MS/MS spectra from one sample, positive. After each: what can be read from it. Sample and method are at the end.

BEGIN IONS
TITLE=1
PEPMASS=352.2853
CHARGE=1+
81.0701 105 C6H9+
85.0649 196
93.0700 55 C7H9+
95.0856 143 C7H11+
107.0856 79 C8H11+
109.1014 84 C8H13+
119.0857 82 C9H11+
121.1015 107
123.1172 65 C9H15+
131.0860 71 C10H11+
133.1014 121 C10H13+
135.1188 78
145.1018 94 C11H13+
147.1169 125 C11H15+
149.1324 100 C11H17+
151.1118 192
159.1171 179 C12H15+
161.1325 93 C12H17+
171.1166 53
173.1327 130
185.1353 73
187.1485 71
189.1300 52
199.1486 97
211.1483 73
225.1640 63
255.2109 61
271.2088 61
273.2214 73
281.2260 402 C21H29+ (loss of H9NO3)
282.2297 103
299.2361 999 C21H31O+ (loss of 2 H2O + NH3)
300.2394 293
317.2471 751 C21H33O2+ (loss of H2O + NH3)
318.2505 242
352.2848 283 precursor
END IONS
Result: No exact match. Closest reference: ChenoDeoxyCholic acid, CC(CCC(=O)O)C1CCC2C3C(O)CC4CC(O)CCC4(C)C3CCC12C ([M+NH4]+ 410.3265), shifted by -58.0419 (-C3H6O). Likely C21H34O3, observed as [M+NH4]+. The scaffold is a hypothesis. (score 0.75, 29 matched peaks). tR 4.7 min.

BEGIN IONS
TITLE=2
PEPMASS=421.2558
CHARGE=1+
67.0546 257 C5H7+
69.0701 185 C5H9+
79.0551 177 C6H7+
81.0701 528 C6H9+
83.0864 169 C6H11+
91.0542 264 C7H7+
93.0699 518 C7H9+
95.0855 733 C7H11+
105.0700 333 C8H9+
107.0867 346
109.1013 395 C8H13+
117.0700 207 C9H9+
119.0870 370
121.1013 460
126.0221 905
131.0858 341 C10H11+
133.1013 306 C10H13+
135.1170 233 C10H15+
143.0875 222
145.1014 364 C11H13+
147.1172 271 C11H15+
148.0058 170
149.0981 177
149.1327 182 C11H17+
157.1012 231 C12H13+
159.1167 348 C12H15+
171.1169 257 C13H15+
173.1328 186 C13H17+
185.1354 174
199.1484 252 C15H19+
201.1639 194 C15H21+
321.2207 222 C23H29O+
339.2317 999 C23H31O2+ (loss of CH6O4)
340.2361 331
357.2419 508 C23H33O3+ (loss of CH2O2 + H2O)
358.2438 222
END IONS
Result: Ion formula C24H37O6+; adduct and structure open. Class: Steroids and steroid derivatives. tR 4.5 min.

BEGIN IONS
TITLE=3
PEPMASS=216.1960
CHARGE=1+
56.9654 23
57.0340 999 C3H5O+
57.0707 25
58.0374 36
69.0706 55 C5H9+
72.0815 23
75.0449 77 C3H7O2+
81.0707 63 C6H9+
83.0860 21
85.0654 52 C5H9O+
95.0864 64 C7H11+
105.0704 46 C8H9+
107.0865 32
109.1014 151 C8H13+
111.0447 51
121.1021 26
123.1172 173 C9H15+ (loss of C3H11NO2)
125.1336 23
130.0339 20
133.1024 26
135.1180 25
163.1495 53
181.1588 300 C12H21O+ (loss of H2O + NH3)
182.1649 70
199.1693 168 C12H23O2+ (loss of NH3)
END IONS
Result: Ion formula C12H26NO2+; adduct and structure open. tR 4.4 min.

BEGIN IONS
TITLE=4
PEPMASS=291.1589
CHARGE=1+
55.0549 113 C4H7+
56.9656 94
67.0546 145 C5H7+
69.0702 343 C5H9+
79.0544 106 C6H7+
81.0700 312 C6H9+
83.0857 260 C6H11+
91.0551 109 C7H7+
93.0699 163 C7H9+
95.0492 126 C6H7O+
95.0855 300 C7H11+
97.1021 88 C7H13+
105.0700 129 C8H9+
107.0857 153 C8H11+
109.1013 294 C8H13+
119.0857 140 C9H11+
121.1017 154
123.0820 80
123.1171 145 C9H15+
133.1031 116
135.1171 103 C10H15+
147.1170 104 C11H15+
149.0964 130 C10H13O+
151.0392 999 C8H7O3+
151.1119 172 C10H15O+
152.0424 99
159.1189 84
166.0887 83
189.0548 274 C11H9O3+
217.0860 153 C13H13O3+ (loss of C4H10O)
231.1366 114 C15H19O2+ (loss of C2H4O2)
240.1375 117
249.1464 127
273.1522 86
275.2047 157
291.1591 730 precursor
END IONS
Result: Best ion formula, uncertain: C17H23O4+. tR 4.6 min.

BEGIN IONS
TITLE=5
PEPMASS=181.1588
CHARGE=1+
57.0340 999 C3H5O+
58.0373 47
67.0547 29
69.0703 20
72.9373 29
81.0700 87 C6H9+
85.0650 24
87.0805 21
93.0699 33
95.0856 73 C7H11+ (loss of C5H10O)
107.0856 66 C8H11+ (loss of C4H10O)
109.1013 72 C8H13+ (loss of C4H8O)
113.9639 331
121.1013 54
123.1170 163 C9H15+ (loss of C3H6O)
124.1206 20
131.9745 173
135.1170 26
136.0762 22
137.0601 27
137.1328 68 C10H17+ (loss of C2H4O)
141.9590 53
146.0777 41
155.9751 22
159.9689 77
163.1487 44 C12H19+ (loss of H2O)
181.1589 210 precursor
END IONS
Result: Ion formula C12H21O+; adduct and structure open. tR 4.4 min.

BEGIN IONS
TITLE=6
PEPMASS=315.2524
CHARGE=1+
55.0547 115 C4H7+
67.0546 480 C5H7+
69.0702 288 C5H9+
71.0494 115 C4H7O+
79.0544 120 C6H7+
81.0700 952 C6H9+
83.0856 248 C6H11+
85.0649 127 C5H9O+
93.0699 205 C7H9+
95.0855 999 C7H11+
96.0888 83
97.0649 78 C6H9O+
97.1012 235 C7H13+
105.0700 110 C8H9+
107.0856 201 C8H11+
109.1013 640 C8H13+
111.1169 88 C8H15+
119.0857 122 C9H11+
121.1013 334
123.1169 370 C9H15+
131.0858 82 C10H11+
133.1014 169 C10H13+
135.1170 230 C10H15+
137.1327 143 C10H17+
145.1013 96 C11H13+
147.1170 195 C11H15+
149.1326 135 C11H17+
161.1325 188 C12H17+
165.1275 96 C11H17O+
173.1328 89 C13H17+
179.1432 78
243.2106 135 C18H27+ (loss of H8O4)
261.2209 350 C18H29O+ (loss of 3 H2O)
279.2313 793 C18H31O2+ (loss of 2 H2O)
280.2347 190
297.2418 128 C18H33O3+ (loss of H2O)
END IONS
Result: Likely formula C18H34O4 ([M+H]+, ion C18H35O4+). tR 4.7 min.
Ranked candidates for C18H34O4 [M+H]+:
18-hydroxy-(9,10)-epoxy-octadecanoate, O=C(O)CCCCCCCC1OC1CCCCCCCCO, p=10%
not listed, p=90%

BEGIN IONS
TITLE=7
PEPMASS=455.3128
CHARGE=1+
81.0700 163 C6H9+
85.0285 68
93.0699 116 C7H9+
95.0855 318 C7H11+
105.0700 92 C8H9+
107.0856 187 C8H11+
109.1012 193 C8H13+
119.0856 155 C9H11+
121.1013 222
123.1185 67
131.0856 71 C10H11+
133.1013 151 C10H13+
135.1169 160 C10H15+
145.1014 162 C11H13+
147.1170 135 C11H15+
149.0963 175 C10H13O+
149.1325 143 C11H17+
157.1014 94 C12H13+
159.1169 300 C12H15+
161.1324 154 C12H17+
163.1482 191 C12H19+
165.0934 69
171.1168 96 C13H15+
173.1327 159 C13H17+
175.1483 165 C13H19+
185.1354 123
187.1485 168 C14H19+
189.1640 103 C14H21+
199.1484 87 C15H19+
201.1641 99 C15H21+
203.1463 67
205.1590 69
289.1849 67
409.3116 71 C28H41O2+ (loss of CH2O2)
437.3059 125 C29H41O3+ (loss of H2O)
455.3138 999 precursor
END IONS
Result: Level 3: related to the [M+H-H2O]+ ion of enoxolone, CC1(C(=O)O)CCC2(C)CCC3(C)C(=CC(=O)C4C5(C)CCC(O)C(C)(C)C5CCC43C)C2C1, with +O -CH2 (+1.9793 Da). That gives C29H43O4+. The link is tentative. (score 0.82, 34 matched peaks). tR 4.6 min.

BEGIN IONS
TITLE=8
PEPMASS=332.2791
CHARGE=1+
55.0548 112 C4H7+
67.0546 514 C5H7+
69.0702 249 C5H9+
79.0551 122 C6H7+
81.0700 920 C6H9+
83.0857 209 C6H11+
85.0649 135 C5H9O+
93.0699 280 C7H9+
95.0855 979 C7H11+
97.1023 216 C7H13+
107.0857 282 C8H11+
109.1013 723 C8H13+
119.0858 191 C9H11+
121.1014 438
123.1170 421 C9H15+
126.0221 796
133.1013 205 C10H13+
135.1170 303 C10H15+
137.1329 131 C10H17+
147.1171 209 C11H15+
149.1329 193 C11H17+
159.1169 136 C12H15+
161.1347 213
165.1639 219 C12H21+
173.1199 196
189.1640 222
207.1745 183
243.2103 138 C18H27+ (loss of H11NO4)
261.2210 298 C18H29O+ (loss of H9NO3)
269.1894 227
279.2315 999 C18H31O2+ (loss of 2 H2O + NH3)
280.2347 261
287.2000 207
297.2422 293 C18H33O3+ (loss of H2O + NH3)
309.1685 157
315.1949 174
END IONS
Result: Likely formula C18H34O4 ([M+NH4]+, ion C18H38NO4+). tR 4.8 min.

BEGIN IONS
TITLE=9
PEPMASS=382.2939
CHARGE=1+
57.0707 71 C4H9+
60.0812 291 C3H10N+
67.0550 97 C5H7+
69.0702 942 C5H9+
81.0700 319 C6H9+
83.0858 207 C6H11+
85.0285 982 C4H5O2+
86.0325 78
87.0449 130 C4H7O2+
93.0709 106 C7H9+
95.0856 303 C7H11+
97.1022 100 C7H13+
103.0401 76 C4H7O3+
105.0699 113 C8H9+
107.0856 206 C8H11+
109.1012 406 C8H13+
113.0975 74
119.0859 126 C9H11+
121.1028 159
123.1171 371 C9H15+
131.0872 77
133.1016 182 C10H13+
135.1174 121 C10H15+
144.1039 102
145.1032 117
147.1172 122 C11H15+
149.0983 70
149.1346 93
157.1010 127 C12H13+
159.1190 140
161.1349 113
187.1506 81
203.1824 83
255.2139 80
365.3277 108
382.2951 999 precursor
END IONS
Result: Ion formula C22H40NO4+; adduct and structure open. tR 4.7 min.

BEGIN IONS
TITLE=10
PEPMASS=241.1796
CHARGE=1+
57.0340 445 C3H5O+
67.0547 34
69.0702 66 C5H9+
75.0443 112 C3H7O2+
81.0700 155 C6H9+
83.0856 33
85.0648 51 C5H9O+
93.0699 238 C7H9+
95.0855 191 C7H11+
105.0699 58 C8H9+
107.0856 247 C8H11+
109.0652 31
109.1013 170 C8H13+
111.0805 113 C7H11O+
113.0600 38
113.0963 48 C7H13O+
121.1014 169
123.1169 97 C9H15+
125.0962 41 C8H13O+
133.1014 97
135.1169 39
145.1015 49 C11H13+ (loss of C3H12O3)
147.1170 247 C11H15+ (loss of C3H10O3)
148.1207 33
149.1326 999 C11H17+ (loss of C3H8O3)
150.1360 145
151.1117 101 C10H15O+ (loss of C4H10O2)
163.1481 60 C12H19+ (loss of C2H6O3)
167.1431 32
177.1640 160 C13H21+ (loss of CH2O2 + H2O)
187.1483 120 C14H19+ (loss of 3 H2O)
205.1589 415 C14H21O+ (loss of 2 H2O)
206.1622 91
223.1693 574 C14H23O2+ (loss of H2O)
224.1726 134
241.1829 35
END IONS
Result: Likely formula C14H24O3 ([M+H]+, ion C14H25O3+). tR 4.5 min.

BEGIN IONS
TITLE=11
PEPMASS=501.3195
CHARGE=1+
69.0703 202 C5H9+
81.0701 431 C6H9+
93.0700 314 C7H9+
95.0856 729 C7H11+
107.0492 999 C7H7O+
107.0856 609 C8H11+
109.1013 396 C8H13+
119.0857 627 C9H11+
121.1015 528
123.0806 236 C8H11O+
123.1171 211 C9H15+
131.0858 205 C10H11+
133.1015 448 C10H13+
135.1171 331 C10H15+
145.1014 535 C11H13+
147.1172 428 C11H15+
149.1329 294 C11H17+
159.1169 489 C12H15+
161.1327 430 C12H17+
171.1193 286
173.1329 527 C13H17+
175.1482 405 C13H19+
185.1327 368 C14H17+
187.1485 572 C14H19+
189.1641 235 C14H21+
195.0291 283 C9H7O5+
199.1487 511 C15H19+
201.1644 299 C15H21+
245.1534 268 C16H21O2+
313.0701 217
421.3109 287 C29H41O2+ (loss of CH4O4)
437.3073 291 C29H41O3+ (loss of CH2O2 + H2O)
439.3204 279 C29H43O3+ (loss of CH2O3)
465.2972 286 C30H41O4+ (loss of 2 H2O)
483.3107 205 C30H43O5+ (loss of H2O)
485.3273 200
END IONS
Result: Ion formula C30H45O6+; adduct and structure open. tR 4.7 min.

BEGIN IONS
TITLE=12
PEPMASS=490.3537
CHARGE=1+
81.0700 216 C6H9+
95.0856 349 C7H11+
107.0856 306 C8H11+
109.1013 408 C8H13+
119.0858 254 C9H11+
121.1015 317
133.1031 208
135.1171 348 C10H15+
145.1014 239 C11H13+
147.1171 284 C11H15+
149.0962 814 C10H13O+
149.1326 234 C11H17+
159.1169 309 C12H15+
161.1326 280 C12H17+
163.1485 210 C12H19+
173.1325 370 C13H17+
175.1485 267 C13H19+
177.1639 398 C13H21+
185.1329 440 C14H17+
187.1512 436
189.1277 173 C13H17O+
191.1461 312
199.1487 292 C15H19+
201.1672 200
217.1588 434 C15H21O+
231.1381 183 C15H19O2+
233.1537 303 C15H21O2+
391.3000 237 C28H39O+ (loss of CH9NO4)
409.3102 587 C28H41O2+ (loss of CH7NO3)
410.3137 210
427.3211 598 C28H43O3+ (loss of CH5NO2)
428.3254 178
437.3049 261 C29H41O3+ (loss of 2 H2O + NH3)
455.3156 417 C29H43O4+ (loss of H2O + NH3)
473.3267 999 C29H45O5+ (loss of NH3)
474.3308 399
END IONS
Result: Likely formula C29H44O5 ([M+NH4]+, ion C29H48NO5+). tR 4.7 min.

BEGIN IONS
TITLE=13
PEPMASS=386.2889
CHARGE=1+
55.0547 63 C4H7+
60.0812 214 C3H10N+
67.0546 185 C5H7+
69.0702 52 C5H9+
79.0543 56 C6H7+
81.0700 283 C6H9+
83.0856 280 C6H11+
85.0285 194 C4H5O2+
93.0699 80 C7H9+
95.0855 827 C7H11+
96.0889 65
97.1012 106 C7H13+
107.0855 92 C8H11+
109.1013 723 C8H13+
110.1047 63
113.0962 61 C7H13O+
119.0857 53 C9H11+
121.1013 158
123.1169 154 C9H15+
126.0221 217
131.0856 47 C10H11+
133.1014 66 C10H13+
135.1171 119 C10H15+
144.1020 69 C7H14NO2+
145.1011 51 C11H13+
147.1170 64 C11H15+
149.1326 45 C11H17+
159.1170 43 C12H15+
161.1326 51 C12H17+
165.1639 210 C12H21+
183.1746 280 C12H23O+
227.1792 45
263.2002 378
367.2997 53
369.2420 58
386.2899 999 precursor
END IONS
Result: Ion formula C21H40NO5+; adduct and structure open. tR 4.5 min.

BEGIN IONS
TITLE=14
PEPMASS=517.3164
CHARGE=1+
81.0700 305 C6H9+
93.0699 229 C7H9+
95.0855 513 C7H11+
105.0699 269 C8H9+
107.0856 406 C8H11+
109.1013 299 C8H13+
111.0805 308
113.0961 210
119.0858 475 C9H11+
121.1014 576
133.1013 359 C10H13+
135.1171 272 C10H15+
145.1014 370 C11H13+
147.1171 396 C11H15+
159.1169 500 C12H15+
161.1324 362 C12H17+
171.1193 221
173.1327 663 C13H17+
175.1483 999 C13H19+
185.1328 227 C14H17+
187.1484 631 C14H19+
191.1432 298 C13H19O+
201.1671 205
203.1433 214 C14H19O+
215.1432 290 C15H19O+
217.1590 244
219.1380 240 C14H19O2+
221.1536 313 C14H21O2+
233.1536 266 C15H21O2+
349.2887 320
367.2995 692
385.3104 689
407.2956 244 C28H39O2+
435.2894 288 C29H39O3+ (loss of CH6O4)
453.3001 447 C29H41O4+ (loss of CH2O2 + H2O)
481.2968 205 C30H41O5+ (loss of 2 H2O)
END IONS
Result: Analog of ilexgeninA (CC1CCC2(C(=O)O)CCC3(C)C(=CCC4C5(C)CCC(O)C(C)(C(=O)O)C5CCC43C)C2C1(C)O); mass difference +13.9793, +O -H2. Likely C30H44O7, observed as [M+H]+. Reads as CH2 oxidized to a carbonyl. The link is tentative. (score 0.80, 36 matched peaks). tR 4.5 min.

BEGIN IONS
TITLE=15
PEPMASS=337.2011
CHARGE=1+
55.0552 95 C4H7+
67.0551 118 C5H7+
69.0703 274 C5H9+
81.0701 274 C6H9+
93.0700 178 C7H9+
95.0855 280 C7H11+
97.1021 114 C7H13+
105.0713 124
107.0857 259 C8H11+
109.1012 229 C8H13+
119.0856 168 C9H11+
121.1017 206
123.1184 117
125.0979 121
133.1031 140
135.1172 161 C10H15+
137.0601 197 C8H9O2+
145.1014 154 C11H13+
147.1190 127
149.0979 125
159.1192 128
161.1347 105
165.0912 999 C10H13O2+
177.0933 99
185.1357 100
187.1510 101
203.1100 221
209.1358 148
256.1444 122 C17H20O2+•
283.1688 202 C19H23O2+ (loss of 3 H2O)
301.1839 219
301.2191 103
306.1771 108
319.1952 113
320.1997 94
321.2618 144
END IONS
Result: Ion formula C19H29O5+; adduct and structure open. tR 4.4 min.

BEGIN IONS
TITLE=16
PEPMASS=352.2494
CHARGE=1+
81.0700 161 C6H9+
93.0699 117 C7H9+
95.0855 244 C7H11+
105.0702 93 C8H9+
107.0856 141 C8H11+
109.1013 184 C8H13+
119.0858 110 C9H11+
121.1015 183
123.1170 93 C9H15+
133.1017 175 C10H13+
135.1187 71
145.1014 167 C11H13+
147.1172 260 C11H15+
149.1324 109 C11H17+
157.1017 97 C12H13+
159.1174 126 C12H15+
163.1118 119 C11H15O+
173.1346 82
193.1226 276 C12H17O2+
197.1358 70
211.1519 79
213.1643 97
243.2144 81
253.1946 284 C19H25+ (loss of CH9NO4)
254.2013 69
271.1751 78
271.2048 390 C19H27O+ (loss of CH7NO3)
272.2131 87
287.2043 70
289.1852 79
289.2156 999 C19H29O2+ (loss of CH5NO2)
290.2190 258
299.1998 306 C20H27O2+ (loss of 2 H2O + NH3)
300.2079 76
317.2172 277
335.2304 221
END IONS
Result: Likely formula C20H30O4 ([M+NH4]+, ion C20H34NO4+). tR 4.6 min.

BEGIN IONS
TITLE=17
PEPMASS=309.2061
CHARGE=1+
55.0551 226 C4H7+
57.0703 312 C4H9+
67.0546 442 C5H7+
69.0702 349 C5H9+
71.0859 311 C5H11+
79.0545 258 C6H7+
81.0700 875 C6H9+
83.0858 342 C6H11+
91.0542 237 C7H7+
93.0700 405 C7H9+
95.0856 999 C7H11+
97.1021 228 C7H13+
99.0806 418 C6H11O+
105.0700 304 C8H9+
107.0855 560 C8H11+
109.1013 630 C8H13+
119.0871 348
121.1014 517
123.1170 334 C9H15+
125.0976 215
131.0859 234 C10H11+
133.1015 365 C10H13+
135.1171 338 C10H15+
145.1015 369 C11H13+
147.1169 508 C11H15+
149.1329 332 C11H17+
151.1137 230
159.1168 270 C12H15+
161.1325 301 C12H17+
199.1513 228
209.1173 872
237.1116 857
275.2000 510
291.2002 339
293.2156 488
309.2050 326 precursor
END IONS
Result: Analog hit: FA 18:3;O | [M+H]+ | delta +13.9793 | +O -H2. Formula C18H28O4, [M+H]+. Treat the relationship as a lead only. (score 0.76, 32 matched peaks). tR 4.6 min.

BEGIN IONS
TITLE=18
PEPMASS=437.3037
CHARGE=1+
67.0546 146 C5H7+
69.0702 126 C5H9+
81.0701 435 C6H9+
93.0699 263 C7H9+
95.0855 632 C7H11+
105.0700 255 C8H9+
107.0856 365 C8H11+
109.1013 323 C8H13+
119.0857 473 C9H11+
121.1013 358
131.0858 182 C10H11+
133.1013 407 C10H13+
135.1170 231 C10H15+
145.1013 470 C11H13+
147.1169 314 C11H15+
149.0963 245 C10H13O+
149.1327 231 C11H17+
157.1011 229 C12H13+
159.1169 999 C12H15+
161.1326 410 C12H17+
163.1482 183 C12H19+
171.1169 199 C13H15+
173.1326 535 C13H17+
175.1485 676 C13H19+
185.1326 287 C14H17+
187.1484 821 C14H19+
189.1275 164 C13H17O+
189.1644 324 C14H21+
191.1436 143 C13H19O+
199.1484 229 C15H19+
201.1641 431 C15H21+
203.1464 159
213.1640 148 C16H21+
231.1419 157
385.2758 184 C25H37O3+ (loss of C4H4)
437.3045 518 precursor
END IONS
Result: Ion formula C29H41O3+; adduct and structure open. tR 4.4 min.

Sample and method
Species: Mus musculus
Instrument: Q-Exactive
Preparation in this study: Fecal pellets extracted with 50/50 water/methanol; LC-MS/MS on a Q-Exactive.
Setting: On counter
Latitude and longitude as deposited: 32.84 N, 117.26 W
Cage: 11
Treatment: room air control
Extract: 50/50 water/methanol
Genotype: LDLR knockout
Medium: high-fat diet
Dose: 4 weeks
Time: collection 2
Material: feces
Title: Mouse Fecal Metabolites
